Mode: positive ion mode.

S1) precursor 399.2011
71.086:591[C5H11+] 85.101:474[C6H13+] 93.070:414[C7H9+] 95.085:440[C7H11+] 99.080:641[C6H11O+] 113.096:521[C7H13O+] 114.066:763 139.112:541[C9H15O+] 205.159:664[C14H21O+ (loss of C6H10O7)] 223.169:999[C14H23O2+ (loss of C6H8O6)]
Annotation?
The ion is C20H31O8+. Observed at 226 s.

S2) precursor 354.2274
60.081:182[C3H10N+] 71.049:242[C4H7O+] 81.070:279[C6H9+] 85.028:368[C4H5O2+] 91.054:207[C7H7+] 105.070:144[C8H9+] 133.101:234[C10H13+] 151.112:205[C10H15O+] 213.076:249[C10H13O5+ (loss of C9H19N)] 354.227:999[C19H32NO5+ precursor]
Best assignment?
Lipid: CAR 12:3;O (C19H31NO5, [M+H]+). Observed at 226 s.

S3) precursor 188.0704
146.060:999[C9H8NO+ (loss of C2H2O)] 147.063:39 174.055:430[C10H8NO2+ (loss of CH2)] 188.071:372[C11H10NO2+ precursor]
Which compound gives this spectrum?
The ion is C11H10NO2+. Observed at 226 s.

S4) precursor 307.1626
85.029:409[C4H5O2+] 95.085:629[C7H11+] 120.081:399[C8H10N+ (loss of C6H14NNaO4)] 130.050:258[C5H8NO3+ (loss of C9H16NNaO)] 130.065:132[C9H8N+ (loss of C5H16NNaO4)] 147.081:118[C10H11O+ (loss of C4H13N2NaO3)] 151.075:157[C9H11O2+ (loss of C5H13N2NaO2)] 166.086:244[C9H12NO2+ (loss of C5H12NNaO2)] 211.096:402[C11H15O4+ (loss of C3H9N2Na)] 307.162:999[C14H24N2NaO4+ precursor]
What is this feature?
Ion C14H24N2NaO4+, likely [M+Na]+ of C14H24N2O4; structure open. Likely class: Carboxylic acids and derivatives. Observed at 227 s.

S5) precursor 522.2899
81.070:241[C6H9+] 95.085:226[C7H11+] 107.086:243[C8H11+] 109.101:399[C8H13+] 121.101:193[C9H13+] 133.101:236[C10H13+] 185.117:193[C10H17O3+] 275.200:999[C18H27O2+] 293.211:580[C18H29O3+] 347.148:259
What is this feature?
Ion C24H44NO11+, likely [M+NH4]+ of C24H40O11; structure open. Likely class: Fatty Acyls. Observed at 227 s.

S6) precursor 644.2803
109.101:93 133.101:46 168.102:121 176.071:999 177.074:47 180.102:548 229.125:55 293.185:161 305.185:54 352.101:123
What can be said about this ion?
Not annotated. Observed at 227 s.

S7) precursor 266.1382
55.055:49[C4H7+] 72.081:999[C4H10N+ (loss of C10H10O4)] 81.070:52[C6H9+ (loss of C8H11NO4)] 95.086:79[C7H11+ (loss of C7H9NO4)] 118.086:145[C5H12NO2+ (loss of C9H8O2)] 121.064:89[C8H9O+ (loss of C6H11NO3)] 130.050:58[C5H8NO3+ (loss of C9H12O)] 153.066:48 220.133:495[C13H18NO2+ (loss of CH2O2)] 224.126:77
Annotation?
The ion is C14H20NO4+. Likely class: Carboxylic acids and derivatives. Observed at 228 s.

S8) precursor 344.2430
81.070:186[C6H9+] 84.081:559[C5H10N+] 85.028:999[C4H5O2+] 109.101:163[C8H13+] 123.117:273[C9H15+] 130.086:411[C6H12NO2+] 155.143:216[C10H19O+ (loss of C8H15NO4)] 183.138:259[C11H19O2+ (loss of C7H15NO3)] 285.253:325 344.243:950[C18H34NO5+ precursor]
Which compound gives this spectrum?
Lipid: CAR 11:1;O (C18H33NO5, [M+H]+). Observed at 228 s.

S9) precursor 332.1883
81.070:387[C6H9+] 95.085:350[C7H11+] 173.132:763[C13H17+ (loss of C3H13NO4S)] 191.143:412[C13H19O+ (loss of C3H11NO3S)] 201.127:482[C14H17O+ (loss of C2H13NO3S)] 209.154:348[C13H21O2+ (loss of C3H9NO2S)] 219.138:999[C14H19O2+ (loss of C2H11NO2S)] 237.148:673[C14H21O3+ (loss of C2H9NOS)] 255.159:827[C14H23O4+ (loss of C2H7NS)] 315.162:351[C16H27O4S+ (loss of NH3)]
Best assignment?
The ion is C16H30NO4S+. Observed at 228 s.

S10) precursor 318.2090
81.070:540[C6H9+] 93.070:230[C7H9+] 95.085:442[C7H11+] 107.085:265[C8H11+] 109.101:237[C8H13+] 121.101:275[C9H13+ (loss of C7H19NO3S)] 161.133:241[C12H17+ (loss of C4H15NO3S)] 163.148:999[C12H19+ (loss of C4H13NO3S)] 187.148:378[C14H19+ (loss of C2H13NO3S)] 301.183:368[C16H29O3S+ (loss of NH3)]
What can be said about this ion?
The ion is C16H32NO3S+. Observed at 229 s.

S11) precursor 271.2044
81.070:183[C6H9+ (loss of C13H18O)] 121.101:158[C9H13+ (loss of C10H14O)] 133.101:262[C10H13+ (loss of C9H14O)] 145.101:165[C11H13+ (loss of C8H14O)] 147.117:192[C11H15+ (loss of C8H12O)] 159.117:189[C12H15+ (loss of C7H12O)] 171.116:155[C13H15+ (loss of C6H12O)] 213.164:163[C16H21+ (loss of C3H6O)] 253.195:507[C19H25+ (loss of H2O)] 271.205:999[C19H27O+ precursor]
Which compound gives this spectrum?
The ion is C19H27O+. Likely class: Steroids and steroid derivatives. Observed at 230 s.

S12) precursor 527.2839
135.117:59[C10H15+] 141.018:216[C6H5O4+] 149.132:79[C11H17+] 159.117:59[C12H15+] 279.210:95[C21H27+] 297.220:170[C21H29O+] 315.231:254[C21H31O2+] 333.242:999[C21H33O3+ (loss of C6H10O7)] 334.245:100 351.253:140[C21H35O4+ (loss of C6H8O6)]
Identity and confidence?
Ion C27H43O10+, likely [M+H]+ of C27H42O10; structure open. Likely class: Steroids and steroid derivatives. Observed at 230 s.
Candidates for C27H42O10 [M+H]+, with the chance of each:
CC12CC(=O)C3C(CCC4CC(OC5OC(C(=O)O)C(O)C(O)C5O)CCC43C)C1CCC2C(O)CO, p=8%
CC12CCC(O)CC1CCC1C2CCC2(C)C1CCC2(O)C(=O)COC1OC(C(=O)O)C(O)C(O)C1O, p=4%
something else, p=88%

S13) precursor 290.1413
67.055:344[C5H7+] 81.070:882[C6H9+] 109.101:110[C8H13+ (loss of C5H11NO4S)] 122.027:126[C3H8NO2S+ (loss of C10H16O2)] 123.117:999[C9H15+ (loss of C4H9NO4S)] 151.112:150[C10H15O+ (loss of C3H9NO3S)] 169.122:371[C10H17O2+ (loss of C3H7NO2S)] 244.136:250[C12H22NO2S+ (loss of CH2O2)] 272.131:162[C13H22NO3S+ (loss of H2O)] 290.141:136[C13H24NO4S+ precursor]
What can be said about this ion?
Ion C13H24NO4S+, likely [M+H]+ of C13H23NO4S; structure open. Likely class: Carboxylic acids and derivatives. Observed at 231 s.

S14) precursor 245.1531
107.085:227[C8H11+ (loss of C8H10O2)] 109.101:551[C8H13+ (loss of C8H8O2)] 133.101:360[C10H13+ (loss of C6H8O2)] 149.096:627[C10H13O+ (loss of C6H8O)] 163.003:675 170.060:427 201.127:834[C14H17O+ (loss of C2H4O)] 203.143:364[C14H19O+ (loss of C2H2O)] 227.143:364[C16H19O+ (loss of H2O)] 245.153:999[C16H21O2+ precursor]
Which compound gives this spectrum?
The ion is C16H21O2+. Observed at 232 s.

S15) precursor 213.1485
55.055:486[C4H7+ (loss of C8H14O3)] 81.070:312[C6H9+ (loss of C6H12O3)] 93.070:497[C7H9+ (loss of C5H12O3)] 95.085:302[C7H11+ (loss of C5H10O3)] 97.101:648[C7H13+ (loss of C5H8O3)] 111.044:454[C6H7O2+ (loss of C6H14O)] 121.065:342 135.117:999[C10H15+ (loss of C2H6O3)] 177.127:529[C12H17O+ (loss of 2 H2O)] 195.138:396[C12H19O2+ (loss of H2O)]
Annotation?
The ion is C12H21O3+. Observed at 232 s.

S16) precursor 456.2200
127.075:97[C7H11O2+] 137.096:71[C9H13O+] 149.096:999[C10H13O+] 150.099:35 201.127:38 245.153:702[C16H21O2+] 246.157:45 263.164:196[C16H23O3+ (loss of C6H11NO6)] 281.172:122
What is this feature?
Ion C22H34NO9+, likely [M+NH4]+ of C22H30O9; structure open. Likely class: Organooxygen compounds. Observed at 232 s.

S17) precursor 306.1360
55.018:273[C3H3O+] 76.022:639[C2H6NS+] 97.101:215[C7H13+] 118.032:904[C4H8NOS+ (loss of C9H16O4)] 125.096:999[C8H13O+ (loss of C5H11NO4S)] 130.050:184[C5H8NO3+ (loss of C8H16O2S)] 146.027:733[C5H8NO2S+ (loss of C8H16O3)] 200.110:650[C10H18NOS+ (loss of C3H6O4)] 224.110:183[C12H18NOS+ (loss of CH6O4)] 260.131:228[C12H22NO3S+ (loss of CH2O2)]
Best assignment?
Ion C13H24NO5S+, likely [M+H]+ of C13H23NO5S; structure open. Likely class: Carboxylic acids and derivatives. Observed at 232 s.

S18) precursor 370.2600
60.081:218[C3H10N+] 81.070:213[C6H9+] 85.028:876[C4H5O2+] 93.070:174[C7H9+] 107.085:194[C8H11+] 133.101:385[C10H13+] 191.143:171[C13H19O+ (loss of C7H17NO4)] 209.153:178[C13H21O2+ (loss of C7H15NO3)] 325.118:191 370.259:999[C20H36NO5+ precursor]
Which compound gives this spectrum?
CAR 13:2;O, C20H35NO5, [M+H]+; acylcarnitine by its class-specific fragments. The places of the oxygens and of any double bond are not determined. Observed at 233 s.

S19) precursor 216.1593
71.086:208[C5H11+ (loss of C6H11NO3)] 72.081:999[C4H10N+ (loss of C7H12O3)] 81.070:88[C6H9+ (loss of C5H13NO3)] 89.964:70 95.085:116[C7H11+ (loss of C4H11NO3)] 99.080:175[C6H11O+ (loss of C5H11NO2)] 118.086:661[C5H12NO2+ (loss of C6H10O)] 129.070:79 137.133:53[C10H17+ (loss of CH5NO3)] 139.039:62
What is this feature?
Ion C11H22NO3+, likely [M+H]+ of C11H21NO3; structure open. Likely class: Carboxylic acids and derivatives. Observed at 234 s.

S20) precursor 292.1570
69.070:676[C5H9+] 81.070:245[C6H9+] 122.027:493[C3H8NO2S+ (loss of C10H18O2)] 130.050:460[C5H8NO3+ (loss of C8H18OS)] 135.117:724[C10H15+ (loss of C3H11NO4S)] 143.088:259[C8H15S+ (loss of C5H11NO4)] 151.112:500[C10H15O+ (loss of C3H11NO3S)] 153.127:999[C10H17O+ (loss of C3H9NO3S)] 211.133:428[C12H19O3+ (loss of CH7NOS)] 275.130:420[C13H23O4S+ (loss of NH3)]
What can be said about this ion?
Ion C13H26NO4S+, likely [M+H]+ of C13H25NO4S; structure open. Likely class: Carboxylic acids and derivatives. Observed at 234 s.
Candidates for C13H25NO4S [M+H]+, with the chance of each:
CCCCCCCC(CC(=O)O)SCC(N)C(=O)O (in silico), p=17%
something else, p=83%

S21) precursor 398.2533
59.050:271[C3H7O+] 60.081:233[C3H10N+] 81.070:230[C6H9+] 85.028:597[C4H5O2+] 95.086:162[C7H11+] 107.086:157[C8H11+] 131.070:313[C6H11O3+] 149.133:179[C11H17+] 173.133:166[C13H17+] 398.254:999[C21H36NO6+ precursor]
What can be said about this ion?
Level 3: CAR 14:3;O2 | C21H35NO6 | [M+H]+. Observed at 234 s.

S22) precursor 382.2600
60.081:214[C3H10N+] 81.070:130[C6H9+] 85.028:744[C4H5O2+] 95.085:168[C7H11+] 105.070:123[C8H9+] 119.085:133[C9H11+] 161.133:216[C12H17+] 276.206:140 322.212:239 382.259:999[C21H36NO5+ precursor]
What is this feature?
CAR 14:3;O, C21H35NO5, [M+H]+; acylcarnitine by its class-specific fragments. Observed at 235 s.

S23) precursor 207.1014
84.960:189 119.086:134[C9H11+ (loss of C3H4O3)] 123.044:680[C7H7O2+ (loss of C5H8O)] 147.080:293[C10H11O+ (loss of C2H4O2)] 147.117:139 161.096:166[C11H13O+ (loss of CH2O2)] 165.055:999[C9H9O3+ (loss of C3H6)] 165.091:499[C10H13O2+ (loss of C2H2O)] 189.090:117[C12H13O2+ (loss of H2O)] 207.100:553[C12H15O3+ precursor]
What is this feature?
The ion is C12H15O3+. May be an in-source fragment. Observed at 236 s.

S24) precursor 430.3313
95.085:282[C7H11+] 105.070:284[C8H9+] 119.085:270[C9H11+] 131.086:271[C10H11+] 145.101:608[C11H13+] 159.117:501[C12H15+] 173.132:249[C13H17+] 201.164:584[C15H21+] 219.138:999[C14H19O2+] 430.331:607[C27H44NO3+ precursor]
Annotation?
The ion is C27H44NO3+. Observed at 236 s.

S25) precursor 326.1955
60.081:47[C3H10N+] 85.028:999[C4H5O2+] 144.102:33 165.091:171[C10H13O2+ (loss of C7H15NO3)] 183.101:596[C10H15O3+ (loss of C7H13NO2)] 267.122:164[C14H19O5+ (loss of C3H9N)] 326.196:237[C17H28NO5+ precursor]
What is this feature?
Fragments are those of a acylcarnitine. Mass fits CAR 10:3;O, C17H27NO5, as [M+H]+. Only the carbons, unsaturation and extra oxygens of the chain are known. Observed at 237 s.

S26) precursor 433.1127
81.070:77[C6H9+] 131.049:98[C9H7O+] 153.018:169[C7H5O4+] 161.132:117 203.143:87 221.154:204 239.165:107 257.081:999[C15H13O4+ (loss of C6H8O6)] 258.083:74 290.101:152
Best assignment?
The ion is C21H21O10+. Observed at 237 s.

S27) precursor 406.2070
85.028:89[C4H5O2+] 93.070:181[C7H9+] 95.085:127[C7H11+] 107.085:112[C8H11+] 133.101:155[C10H13+] 135.117:999[C10H15+] 141.018:82[C6H5O4+] 149.132:170[C11H17+] 177.127:193[C12H17O+] 195.138:209[C12H19O2+]
What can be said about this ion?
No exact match. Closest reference: 2-[2-[(Z)-pent-2-enyl]-3-[3,4,5-trihydroxy-6-(hydroxymethyl)oxan-2-yl]oxycyclopentyl]acetic acid, CCC=CCC1C(CC(=O)O)CCC1OC1OC(CO)C(O)C(O)C1O ([M+NH4]+ 392.2279), shifted by +13.9793 (+O -H2). (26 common, 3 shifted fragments) So [M+NH4]+ of C18H28O9. Reads as CH2 oxidized to a carbonyl. The link is tentative. Observed at 237 s.

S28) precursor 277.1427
81.070:359[C6H9+ (loss of C10H12O4)] 93.070:377[C7H9+ (loss of C9H12O4)] 95.086:370[C7H11+ (loss of C9H10O4)] 107.086:336[C8H11+ (loss of C8H10O4)] 151.075:387[C9H11O2+ (loss of C7H10O2)] 165.091:442[C10H13O2+ (loss of C6H8O2)] 231.138:652[C15H19O2+ (loss of CH2O2)] 241.122:463[C16H17O2+ (loss of 2 H2O)] 259.132:495[C16H19O3+ (loss of H2O)] 277.142:999[C16H21O4+ precursor]
Identity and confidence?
The ion is C16H21O4+. Observed at 237 s.

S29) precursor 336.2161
60.081:82[C3H10N+] 85.028:999[C4H5O2+] 91.054:49[C7H7+] 105.070:76[C8H9+] 119.085:49[C9H11+] 147.117:231[C11H15+ (loss of C8H15NO4)] 157.050:51[C7H9O4+ (loss of C12H21N)] 175.112:62[C12H15O+ (loss of C7H15NO3)] 277.143:89[C16H21O4+ (loss of C3H9N)] 336.216:372[C19H30NO4+ precursor]
Annotation?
The ion is C19H30NO4+. Likely class: Fatty Acyls. Observed at 237 s.

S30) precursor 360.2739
60.081:102[C3H10N+] 81.070:64[C6H9+] 85.028:999[C4H5O2+] 95.085:59[C7H11+] 97.101:43[C7H13+] 121.101:66[C9H13+] 163.148:67[C12H19+ (loss of C7H19NO5)] 181.159:51[C12H21O+ (loss of C7H17NO4)] 283.190:108[C16H27O4+ (loss of C3H11NO)] 360.275:548[C19H38NO5+ precursor]
Best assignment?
[M+H]+ of CAR 12:0;O, C19H37NO5 (rule-based lipid annotation). Observed at 238 s.

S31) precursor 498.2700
141.018:125[C6H5O4+] 162.112:67[C7H16NO3+] 205.122:37 229.159:94[C16H21O+] 269.189:103[C19H25O+] 287.200:999[C19H27O2+] 288.203:83 305.210:70[C19H29O3+ (loss of C6H11NO6)]
Identity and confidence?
Ion C25H40NO9+, likely [M+NH4]+ of C25H36O9; structure open. Observed at 239 s.
Candidates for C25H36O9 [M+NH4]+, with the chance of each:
11-Oxo-androsterone glucuronide, CC12CC(=O)C3C(CCC4CC(OC5OC(C(=O)O)C(O)C(O)C5O)CCC43C)C1CCC2=O, p=14%
something else, p=86%

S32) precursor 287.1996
81.070:107[C6H9+] 85.028:137[C4H5O2+] 95.086:87[C7H11+ (loss of C12H16O2)] 107.086:70[C8H11+ (loss of C11H16O2)] 109.101:90[C8H13+ (loss of C11H14O2)] 205.122:63[C13H17O2+ (loss of C6H10)] 211.149:63[C16H19+ (loss of C3H8O2)] 229.159:204[C16H21O+ (loss of C3H6O)] 269.190:173[C19H25O+ (loss of H2O)] 287.200:999[C19H27O2+ precursor]
Which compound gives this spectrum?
Best ion formula, uncertain: C19H27O2+. Observed at 239 s.

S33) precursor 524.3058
61.040:577 81.070:414[C6H9+] 93.070:270[C7H9+] 133.101:273[C10H13+] 141.018:536[C6H5O4+] 149.133:486[C11H17+] 195.138:999[C12H19O2+] 213.148:692[C12H21O3+] 277.216:439[C18H29O2+] 287.200:421[C19H27O2+]
What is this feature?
Ion C24H46NO11+, likely [M+NH4]+ of C24H42O11; structure open. Likely class: Fatty Acyls. Observed at 240 s.

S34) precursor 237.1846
81.070:264[C6H9+ (loss of C9H16O2)] 95.085:999[C7H11+ (loss of C8H14O2)] 107.085:146[C8H11+ (loss of C7H14O2)] 109.101:779[C8H13+ (loss of C7H12O2)] 121.101:391[C9H13+ (loss of C6H12O2)] 123.117:265[C9H15+ (loss of C6H10O2)] 137.132:156[C10H17+ (loss of C5H8O2)] 177.164:165[C13H21+ (loss of C2H4O2)] 181.086:120 237.185:457[C15H25O2+ precursor]
Best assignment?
The ion is C15H25O2+. Observed at 240 s.

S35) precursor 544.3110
135.117:102[C10H15+] 141.018:219[C6H5O4+] 159.117:124[C12H15+] 187.112:123[C13H15O+] 255.211:134[C19H27+] 279.210:398[C21H27+] 297.221:618[C21H29O+] 315.232:999[C21H31O2+] 333.242:672[C21H33O3+] 351.252:131[C21H35O4+ (loss of C6H11NO6)]
Annotation?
Ion C27H46NO10+, likely [M+NH4]+ of C27H42O10; structure open. Likely class: Steroids and steroid derivatives. Observed at 240 s.

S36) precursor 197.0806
81.070:72[C6H9+ (loss of C4H4O4)] 95.085:75[C7H11+ (loss of C3H2O4)] 113.964:101 123.080:102[C8H11O+ (loss of C2H2O3)] 137.060:107[C8H9O2+ (loss of C2H4O2)] 151.075:421[C9H11O2+ (loss of CH2O2)] 154.062:426[C8H10O3+•] 169.086:312[C9H13O3+ (loss of CO)] 182.057:202[C9H10O4+•] 197.081:999[C10H13O4+ precursor]
Which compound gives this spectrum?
The ion is C10H13O4+. Observed at 242 s.

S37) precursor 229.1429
81.070:347[C6H9+ (loss of C6H12O4)] 91.054:156[C7H7+ (loss of C5H14O4)] 105.070:163[C8H9+ (loss of C4H12O4)] 119.085:138[C9H11+ (loss of C3H10O4)] 123.117:296[C9H15+ (loss of C3H6O4)] 147.117:999[C11H15+ (loss of CH6O4)] 157.101:165[C12H13+ (loss of H8O4)] 165.127:428[C11H17O+ (loss of CH2O2 + H2O)] 175.112:219[C12H15O+ (loss of 3 H2O)] 229.143:763[C12H21O4+ precursor]
Annotation?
C12H20O4, seen as [M+H]+: FA 12:2;O2. Belongs to fatty acid. Observed at 242 s.

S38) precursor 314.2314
60.081:106[C3H10N+] 85.028:999[C4H5O2+] 135.117:94[C10H15+ (loss of C7H17NO4)] 153.127:63[C10H17O+ (loss of C7H15NO3)] 255.159:119[C14H23O4+ (loss of C3H9N)] 314.232:505[C17H32NO4+ precursor]
What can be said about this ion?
C17H32NO4, seen as [M]+: CAR 10:1. Double-bond position and branching are not determined. Belongs to acylcarnitine. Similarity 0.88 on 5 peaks. Observed at 243 s.

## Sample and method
Organism or sample type: Homo sapiens
Mass spectrometer: Q Exactive
Study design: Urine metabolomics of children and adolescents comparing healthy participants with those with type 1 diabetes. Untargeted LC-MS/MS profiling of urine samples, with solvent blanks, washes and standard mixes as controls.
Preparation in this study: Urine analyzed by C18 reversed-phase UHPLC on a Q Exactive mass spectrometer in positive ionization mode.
Run details: material: urine; clinical group: healthy; method: C18 RP-UHPLC positive mode, Q Exactive
Project: SEED Grants - - Urine
Repository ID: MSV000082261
